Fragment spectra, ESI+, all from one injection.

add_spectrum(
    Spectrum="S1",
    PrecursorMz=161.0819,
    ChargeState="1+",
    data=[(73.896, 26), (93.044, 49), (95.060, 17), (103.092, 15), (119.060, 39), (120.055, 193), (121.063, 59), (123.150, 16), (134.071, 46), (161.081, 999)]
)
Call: Composition C8H9N4+; not identified further. RT = 0.4 min.
Peak assignments: 161.081: C8H9N4+ (precursor) | 134.071: C7H8N3+ | 121.063: C6H7N3+• | 120.055: C6H6N3+ | 119.060: C7H7N2+ | 95.060: C5H7N2+ | 93.044: C5H5N2+

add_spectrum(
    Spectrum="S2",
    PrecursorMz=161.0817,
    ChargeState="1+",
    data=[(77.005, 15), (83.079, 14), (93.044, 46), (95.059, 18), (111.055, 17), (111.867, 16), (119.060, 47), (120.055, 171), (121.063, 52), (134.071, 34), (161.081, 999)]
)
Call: Composition C8H9N4+; not identified further. RT = 0.3 min.
Peak assignments: 161.081: C8H9N4+ (precursor) | 134.071: C7H8N3+ | 121.063: C6H7N3+• | 120.055: C6H6N3+ | 119.060: C7H7N2+ | 95.059: C5H7N2+ | 93.044: C5H5N2+

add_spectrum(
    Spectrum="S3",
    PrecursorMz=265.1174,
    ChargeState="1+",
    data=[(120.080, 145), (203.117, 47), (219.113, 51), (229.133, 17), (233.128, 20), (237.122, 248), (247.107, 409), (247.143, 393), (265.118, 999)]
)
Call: Composition C13H17N2O4+; not identified further. RT = 2.6 min.
Peak assignments: 265.118: C13H17N2O4+ (precursor) | 247.107: C13H15N2O3+ | 237.122: C12H17N2O3+ | 203.117: C12H15N2O+ | 120.080: C8H10N+

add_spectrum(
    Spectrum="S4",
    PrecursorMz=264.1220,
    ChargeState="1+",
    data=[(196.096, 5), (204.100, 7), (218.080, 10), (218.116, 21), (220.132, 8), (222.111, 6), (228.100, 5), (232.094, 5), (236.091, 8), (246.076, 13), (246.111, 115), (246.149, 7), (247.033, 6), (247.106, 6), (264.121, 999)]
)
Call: Composition C14H18NO4+; not identified further. RT = 1.7 min.
Peak assignments: 264.121: C14H18NO4+ (precursor) | 246.111: C14H16NO3+ | 236.091: C12H14NO4+ | 228.100: C14H14NO2+ | 222.111: C12H16NO3+ | 220.132: C13H18NO2+ | 218.116: C13H16NO2+ | 218.080: C12H12NO3+ | 204.100: C12H14NO2+ | 196.096: C10H14NO3+

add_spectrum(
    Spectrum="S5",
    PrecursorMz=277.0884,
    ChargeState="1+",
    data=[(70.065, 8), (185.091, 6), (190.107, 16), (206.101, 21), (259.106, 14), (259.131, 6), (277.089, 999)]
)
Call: Unknown. RT = 0.6 min

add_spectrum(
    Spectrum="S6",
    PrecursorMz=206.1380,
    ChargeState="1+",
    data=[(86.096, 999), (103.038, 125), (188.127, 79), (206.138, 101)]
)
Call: Composition C9H20NO4+; not identified further. RT = 1.2 min.
Peak assignments: 206.138: C9H20NO4+ (precursor) | 188.127: C9H18NO3+ | 103.038: C4H7O3+ | 86.096: C5H12N+

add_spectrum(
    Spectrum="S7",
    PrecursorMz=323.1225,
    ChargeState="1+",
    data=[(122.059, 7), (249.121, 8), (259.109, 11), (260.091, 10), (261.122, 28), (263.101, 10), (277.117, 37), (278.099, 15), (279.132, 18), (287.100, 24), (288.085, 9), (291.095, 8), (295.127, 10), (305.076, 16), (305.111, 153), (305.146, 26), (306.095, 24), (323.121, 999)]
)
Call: Composition C15H19N2O6+; not identified further. RT = 1.8 min.
Peak assignments: 323.121: C15H19N2O6+ (precursor) | 306.095: C15H16NO6+ | 305.111: C15H17N2O5+ | 295.127: C14H19N2O5+ | 291.095: C14H15N2O5+ | 288.085: C15H14NO5+ | 287.100: C15H15N2O4+ | 279.132: C14H19N2O4+ | 277.117: C14H17N2O4+ | 263.101: C13H15N2O4+ | 261.122: C14H17N2O3+ | 260.091: C14H14NO4+ | 249.121: C13H17N2O3+ | 122.059: C7H8NO+

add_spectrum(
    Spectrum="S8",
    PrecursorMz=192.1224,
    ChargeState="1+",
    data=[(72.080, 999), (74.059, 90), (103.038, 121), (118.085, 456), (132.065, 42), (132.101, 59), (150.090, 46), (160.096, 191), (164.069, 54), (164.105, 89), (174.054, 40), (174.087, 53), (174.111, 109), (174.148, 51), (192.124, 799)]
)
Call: No annotation. RT = 0.8 min

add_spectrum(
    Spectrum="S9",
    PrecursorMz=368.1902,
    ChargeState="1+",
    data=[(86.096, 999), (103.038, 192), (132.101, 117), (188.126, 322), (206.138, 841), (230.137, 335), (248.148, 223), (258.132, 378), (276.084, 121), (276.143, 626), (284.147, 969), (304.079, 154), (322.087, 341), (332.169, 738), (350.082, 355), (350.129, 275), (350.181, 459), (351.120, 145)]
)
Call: Ion C15H30NO9+, likely [M+H]+ of C15H29NO9; structure open. RT = 1.2 min.
Peak assignments: 332.169: C15H26NO7+ | 284.147: C14H22NO5+ | 276.143: C12H22NO6+ | 258.132: C12H20NO5+ | 248.148: C11H22NO5+ | 230.137: C11H20NO4+ | 206.138: C9H20NO4+ | 188.126: C9H18NO3+ | 132.101: C6H14NO2+ | 103.038: C4H7O3+ | 86.096: C5H12N+

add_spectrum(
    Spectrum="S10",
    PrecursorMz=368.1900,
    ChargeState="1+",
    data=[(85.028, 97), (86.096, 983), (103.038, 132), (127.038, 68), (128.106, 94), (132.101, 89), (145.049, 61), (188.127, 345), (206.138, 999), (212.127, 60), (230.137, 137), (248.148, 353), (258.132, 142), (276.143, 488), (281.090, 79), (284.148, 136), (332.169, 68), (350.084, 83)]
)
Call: Composition C15H30NO9+; not identified further. RT = 1.0 min.
Peak assignments: 332.169: C15H26NO7+ | 284.148: C14H22NO5+ | 276.143: C12H22NO6+ | 258.132: C12H20NO5+ | 248.148: C11H22NO5+ | 230.137: C11H20NO4+ | 206.138: C9H20NO4+ | 188.127: C9H18NO3+ | 145.049: C6H9O4+ | 132.101: C6H14NO2+ | 128.106: C7H14NO+ | 127.038: C6H7O3+ | 103.038: C4H7O3+ | 86.096: C5H12N+ | 85.028: C4H5O2+

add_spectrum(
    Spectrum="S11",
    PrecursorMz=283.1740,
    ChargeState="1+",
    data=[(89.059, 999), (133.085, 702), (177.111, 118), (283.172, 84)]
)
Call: Neutral formula C12H26O7 ([M+H]+); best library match Hexaethylene glycol, SMILES OCCOCCOCCOCCOCCOCCO. RT = 2.7 min.
Peak assignments: 283.172: C12H27O7+ (precursor) | 177.111: C8H17O4+ | 133.085: C6H13O3+ | 89.059: C4H9O2+

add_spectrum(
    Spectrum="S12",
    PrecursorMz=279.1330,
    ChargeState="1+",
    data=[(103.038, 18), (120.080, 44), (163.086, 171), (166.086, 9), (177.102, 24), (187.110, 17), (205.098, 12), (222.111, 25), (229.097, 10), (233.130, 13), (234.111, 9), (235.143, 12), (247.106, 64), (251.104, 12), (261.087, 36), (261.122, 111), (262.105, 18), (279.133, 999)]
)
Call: Composition C14H19N2O4+; not identified further. RT = 2.4 min.
Peak assignments: 279.133: C14H19N2O4+ (precursor) | 262.105: C14H16NO4+ | 261.122: C14H17N2O3+ | 247.106: C13H15N2O3+ | 235.143: C13H19N2O2+ | 234.111: C13H16NO3+ | 222.111: C12H16NO3+ | 187.110: C13H15O+ | 177.102: C10H13N2O+ | 166.086: C9H12NO2+ | 163.086: C9H11N2O+ | 120.080: C8H10N+ | 103.038: C4H7O3+

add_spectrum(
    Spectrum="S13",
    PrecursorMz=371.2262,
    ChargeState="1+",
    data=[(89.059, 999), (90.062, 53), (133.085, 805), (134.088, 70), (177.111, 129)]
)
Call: Composition C16H35O9+; not identified further. RT = 3.2 min.
Peak assignments: 177.111: C8H17O4+ | 133.085: C6H13O3+ | 89.059: C4H9O2+

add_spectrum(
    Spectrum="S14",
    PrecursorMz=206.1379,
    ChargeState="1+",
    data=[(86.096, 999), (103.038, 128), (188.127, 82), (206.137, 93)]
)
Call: Composition C9H20NO4+; not identified further. RT = 1.3 min.
Peak assignments: 206.137: C9H20NO4+ (precursor) | 188.127: C9H18NO3+ | 103.038: C4H7O3+ | 86.096: C5H12N+

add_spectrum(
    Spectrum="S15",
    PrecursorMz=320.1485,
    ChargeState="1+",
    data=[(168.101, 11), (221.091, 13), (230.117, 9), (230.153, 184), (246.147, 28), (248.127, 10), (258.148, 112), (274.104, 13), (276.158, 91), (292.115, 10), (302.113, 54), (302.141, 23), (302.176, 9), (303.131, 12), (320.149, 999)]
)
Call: Composition C17H22NO5+; not identified further. RT = 2.5 min.
Peak assignments: 320.149: C17H22NO5+ (precursor) | 302.113: C17H18O5+• | 276.158: C16H22NO3+ | 258.148: C16H20NO2+ | 248.127: C14H18NO3+ | 246.147: C15H20NO2+ | 230.153: C15H20NO+ | 168.101: C9H14NO2+

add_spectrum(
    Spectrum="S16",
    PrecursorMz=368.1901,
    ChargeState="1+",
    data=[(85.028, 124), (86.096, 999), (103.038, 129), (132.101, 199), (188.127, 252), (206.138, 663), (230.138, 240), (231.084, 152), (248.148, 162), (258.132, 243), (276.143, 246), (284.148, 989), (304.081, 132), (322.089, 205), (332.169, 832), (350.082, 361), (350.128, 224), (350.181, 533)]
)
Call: Ion C15H30NO9+, likely [M+H]+ of C15H29NO9; structure open. RT = 1.2 min.
Peak assignments: 332.169: C15H26NO7+ | 284.148: C14H22NO5+ | 276.143: C12H22NO6+ | 258.132: C12H20NO5+ | 248.148: C11H22NO5+ | 230.138: C11H20NO4+ | 206.138: C9H20NO4+ | 188.127: C9H18NO3+ | 132.101: C6H14NO2+ | 103.038: C4H7O3+ | 86.096: C5H12N+ | 85.028: C4H5O2+

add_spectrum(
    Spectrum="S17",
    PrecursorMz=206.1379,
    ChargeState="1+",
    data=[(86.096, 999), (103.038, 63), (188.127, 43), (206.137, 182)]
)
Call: Composition C9H20NO4+; not identified further. Likely class: Carboxylic acids and derivatives. RT = 1.0 min.
Peak assignments: 206.137: C9H20NO4+ (precursor) | 188.127: C9H18NO3+ | 103.038: C4H7O3+ | 86.096: C5H12N+

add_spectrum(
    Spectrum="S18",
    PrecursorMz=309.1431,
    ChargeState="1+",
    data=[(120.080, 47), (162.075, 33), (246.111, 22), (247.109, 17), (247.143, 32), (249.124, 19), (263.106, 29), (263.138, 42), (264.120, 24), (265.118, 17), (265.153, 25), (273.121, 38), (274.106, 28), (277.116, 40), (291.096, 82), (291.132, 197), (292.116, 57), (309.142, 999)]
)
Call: Composition C15H21N2O5+; not identified further. RT = 2.5 min.
Peak assignments: 309.142: C15H21N2O5+ (precursor) | 292.116: C15H18NO5+ | 291.132: C15H19N2O4+ | 274.106: C15H16NO4+ | 273.121: C15H17N2O3+ | 265.153: C14H21N2O3+ | 263.138: C14H19N2O3+ | 247.143: C14H19N2O2+ | 246.111: C14H16NO3+ | 162.075: C6H12NO4+ | 120.080: C8H10N+

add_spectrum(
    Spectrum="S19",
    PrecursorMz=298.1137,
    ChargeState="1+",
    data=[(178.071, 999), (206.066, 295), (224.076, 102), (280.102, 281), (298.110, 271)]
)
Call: Composition C11H16N5O5+; not identified further. RT = 1.3 min.
Peak assignments: 298.110: C11H16N5O5+ (precursor) | 280.102: C11H14N5O4+ | 224.076: C8H10N5O3+ | 206.066: C8H8N5O2+ | 178.071: C7H8N5O+

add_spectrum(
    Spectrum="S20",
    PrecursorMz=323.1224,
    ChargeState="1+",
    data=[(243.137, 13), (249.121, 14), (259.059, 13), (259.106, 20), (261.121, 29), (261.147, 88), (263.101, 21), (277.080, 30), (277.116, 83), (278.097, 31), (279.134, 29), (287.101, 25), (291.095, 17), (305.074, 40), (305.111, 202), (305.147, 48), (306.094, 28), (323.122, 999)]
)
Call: Composition C15H19N2O6+; not identified further. RT = 1.5 min.
Peak assignments: 323.122: C15H19N2O6+ (precursor) | 305.111: C15H17N2O5+ | 291.095: C14H15N2O5+ | 287.101: C15H15N2O4+ | 277.116: C14H17N2O4+ | 277.080: C13H13N2O5+ | 263.101: C13H15N2O4+ | 261.121: C14H17N2O3+ | 259.106: C14H15N2O3+ | 259.059: C14H11O5+ | 249.121: C13H17N2O3+

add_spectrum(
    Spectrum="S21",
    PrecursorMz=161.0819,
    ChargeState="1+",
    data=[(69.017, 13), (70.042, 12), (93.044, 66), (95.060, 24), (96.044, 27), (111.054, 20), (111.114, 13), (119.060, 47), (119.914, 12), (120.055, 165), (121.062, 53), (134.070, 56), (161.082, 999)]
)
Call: Composition C8H9N4+; not identified further. RT = 0.2 min.
Peak assignments: 161.082: C8H9N4+ (precursor) | 134.070: C7H8N3+ | 121.062: C6H7N3+• | 120.055: C6H6N3+ | 119.060: C7H7N2+ | 95.060: C5H7N2+ | 93.044: C5H5N2+

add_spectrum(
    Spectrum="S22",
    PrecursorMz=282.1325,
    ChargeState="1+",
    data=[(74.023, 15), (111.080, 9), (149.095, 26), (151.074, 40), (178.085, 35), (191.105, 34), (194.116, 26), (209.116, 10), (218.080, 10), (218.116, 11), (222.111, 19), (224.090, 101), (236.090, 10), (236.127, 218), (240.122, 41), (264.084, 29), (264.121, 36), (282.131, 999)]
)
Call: Ion C14H20NO5+, likely [M+H]+ of C14H19NO5; structure open. RT = 1.8 min.
Candidates for C14H19NO5 [M+H]+, with the chance of each: CC(=O)C=CC=C(C)C1CNC(C(=O)O)C1CC(=O)O (in silico) (0.22) | not listed (0.78)
Peak assignments: 282.131: C14H20NO5+ (precursor) | 264.121: C14H18NO4+ | 240.122: C12H18NO4+ | 236.127: C13H18NO3+ | 236.090: C12H14NO4+ | 224.090: C11H14NO4+ | 222.111: C12H16NO3+ | 218.116: C13H16NO2+ | 218.080: C12H12NO3+ | 209.116: C12H17O3+ | 194.116: C11H16NO2+ | 191.105: C12H15O2+ | 178.085: C10H12NO2+ | 151.074: C9H11O2+ | 149.095: C10H13O+ | 111.080: C7H11O+ | 74.023: C2H4NO2+

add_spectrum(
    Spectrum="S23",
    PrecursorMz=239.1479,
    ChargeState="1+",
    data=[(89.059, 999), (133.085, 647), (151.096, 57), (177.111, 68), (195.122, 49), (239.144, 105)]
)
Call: Composition C10H23O6+; not identified further. Likely class: Organooxygen compounds. May be an in-source fragment. RT = 2.2 min.
Peak assignments: 195.122: C8H19O5+ | 177.111: C8H17O4+ | 151.096: C6H15O4+ | 133.085: C6H13O3+ | 89.059: C4H9O2+

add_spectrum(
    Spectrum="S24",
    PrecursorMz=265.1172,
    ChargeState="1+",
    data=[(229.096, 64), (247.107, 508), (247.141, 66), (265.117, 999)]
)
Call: Ion C13H17N2O4+, likely [M+H]+ of C13H16N2O4; structure open. RT = 2.4 min.
Peak assignments: 265.117: C13H17N2O4+ (precursor) | 247.107: C13H15N2O3+ | 229.096: C13H13N2O2+

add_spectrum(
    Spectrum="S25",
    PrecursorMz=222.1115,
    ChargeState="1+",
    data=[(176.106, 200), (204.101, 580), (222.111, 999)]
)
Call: Ion C12H16NO3+, likely [M+H]+ of C12H15NO3; structure open. RT = 2.2 min.
Peak assignments: 222.111: C12H16NO3+ (precursor) | 204.101: C12H14NO2+ | 176.106: C11H14NO+

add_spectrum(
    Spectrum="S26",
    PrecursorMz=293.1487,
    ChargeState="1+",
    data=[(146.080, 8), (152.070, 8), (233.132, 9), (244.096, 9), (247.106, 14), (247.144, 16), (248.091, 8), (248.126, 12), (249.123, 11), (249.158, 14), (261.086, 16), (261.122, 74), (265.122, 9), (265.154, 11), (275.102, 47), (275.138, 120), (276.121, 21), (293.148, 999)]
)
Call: Composition C15H21N2O4+; not identified further. RT = 3.0 min.
Peak assignments: 293.148: C15H21N2O4+ (precursor) | 276.121: C15H18NO4+ | 275.138: C15H19N2O3+ | 265.154: C14H21N2O3+ | 261.122: C14H17N2O3+ | 249.158: C14H21N2O2+ | 249.123: C13H17N2O3+ | 248.126: C14H18NO3+ | 248.091: C13H14NO4+ | 247.106: C13H15N2O3+ | 244.096: C14H14NO3+ | 152.070: C8H10NO2+ | 146.080: C6H12NO3+

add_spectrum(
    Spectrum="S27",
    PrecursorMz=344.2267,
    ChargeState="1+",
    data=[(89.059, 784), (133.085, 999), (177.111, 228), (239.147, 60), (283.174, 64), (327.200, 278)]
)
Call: [M+NH4]+ of C14H30O8: heptaethylene glycol, OCCOCCOCCOCCOCCOCCOCCO. Likely class: Organooxygen compounds. RT = 3.0 min.
Candidates for C14H30O8 [M+NH4]+, with the chance of each: heptaethylene glycol, OCCOCCOCCOCCOCCOCCOCCO (0.96) | not listed (0.04)
Peak assignments: 327.200: C14H31O8+ | 283.174: C12H27O7+ | 239.147: C10H23O6+ | 177.111: C8H17O4+ | 133.085: C6H13O3+ | 89.059: C4H9O2+

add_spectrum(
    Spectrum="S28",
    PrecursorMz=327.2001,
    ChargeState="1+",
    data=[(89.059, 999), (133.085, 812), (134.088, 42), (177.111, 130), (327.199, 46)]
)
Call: Composition C14H31O8+; not identified further. RT = 3.0 min.
Peak assignments: 327.199: C14H31O8+ (precursor) | 177.111: C8H17O4+ | 133.085: C6H13O3+ | 89.059: C4H9O2+

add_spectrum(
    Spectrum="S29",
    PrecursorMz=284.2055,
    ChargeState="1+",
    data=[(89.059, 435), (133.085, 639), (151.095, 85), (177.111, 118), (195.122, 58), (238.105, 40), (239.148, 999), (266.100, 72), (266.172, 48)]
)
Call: Ion C12H30NO6+, likely [M+NH4]+ of C12H26O6; structure open. RT = 2.2 min.
Candidates for C12H26O6 [M+NH4]+, with the chance of each: 3,6,9,12,15-Pentaoxaheptadecan-1-ol, CCOCCOCCOCCOCCOCCO (0.51) | not listed (0.49)
Peak assignments: 239.148: C10H23O6+ | 195.122: C8H19O5+ | 151.095: C6H15O4+ | 133.085: C6H13O3+ | 89.059: C4H9O2+

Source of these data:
Source given for the study: environmental samples
Mass spectrometer: LTQ Orbitrap Elite
Material: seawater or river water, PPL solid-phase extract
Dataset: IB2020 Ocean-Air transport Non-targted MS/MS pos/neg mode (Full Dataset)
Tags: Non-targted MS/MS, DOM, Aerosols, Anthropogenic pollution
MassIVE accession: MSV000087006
